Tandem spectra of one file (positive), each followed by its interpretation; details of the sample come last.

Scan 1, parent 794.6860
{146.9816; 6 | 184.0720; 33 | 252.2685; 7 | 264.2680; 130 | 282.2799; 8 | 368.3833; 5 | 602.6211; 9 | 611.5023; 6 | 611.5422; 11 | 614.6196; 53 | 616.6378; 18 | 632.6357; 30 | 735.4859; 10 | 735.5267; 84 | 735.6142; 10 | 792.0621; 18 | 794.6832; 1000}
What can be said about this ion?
C48H92NO7+; most likely C48H93NO8 as [M+H-H2O]+. No structure assigned. Class: Sphingolipids. Elutes at 8.4 min.
Peak assignments: m/z 794.6832 precursor; m/z 735.6142 C45H83O7+ (C3H9N lost); m/z 632.6357 C42H82NO2+ (C6H10O5 lost); m/z 616.6378 C42H82NO+ (C6H10O6 lost); m/z 614.6196 C42H80NO+ (C6H12O6 lost); m/z 602.6211 C41H80NO+ (C7H12O6 lost); m/z 282.2799 C18H36NO+; m/z 264.2680 C18H34N+; m/z 252.2685 C17H34N+

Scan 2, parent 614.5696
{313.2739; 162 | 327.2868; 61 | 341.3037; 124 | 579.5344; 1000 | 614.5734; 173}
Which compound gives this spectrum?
C37H72O5, [M+NH4]+: DG 34:0 or an isomer (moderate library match). (diacylglycerol). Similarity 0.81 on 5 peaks. Elutes at 8.4 min.
Peak assignments: m/z 614.5734 precursor; m/z 579.5344 C37H71O4+ (H2O + NH3 lost); m/z 341.3037 C21H41O3+; m/z 313.2739 C19H37O3+

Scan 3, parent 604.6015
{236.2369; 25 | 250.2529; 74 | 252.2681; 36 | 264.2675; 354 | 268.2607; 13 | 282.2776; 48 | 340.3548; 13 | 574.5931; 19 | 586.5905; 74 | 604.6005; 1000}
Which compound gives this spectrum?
Fragments are those of a ceramide. Mass fits Cer 18:1;O2/22:0, C40H79NO3, as [M+H-H2O]+. Elutes at 8.5 min.
Peak assignments: m/z 604.6005 precursor; m/z 586.5905 C40H76NO+ (H2O lost); m/z 574.5931 C39H76NO+ (CH2O lost); m/z 282.2776 C18H36NO+; m/z 264.2675 C18H34N+; m/z 252.2681 C17H34N+; m/z 250.2529 C17H32N+; m/z 236.2369 C16H30N+

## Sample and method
Species: Ovis aries
Dose: low
Treatment: gestational BPA
Material: plasma
Data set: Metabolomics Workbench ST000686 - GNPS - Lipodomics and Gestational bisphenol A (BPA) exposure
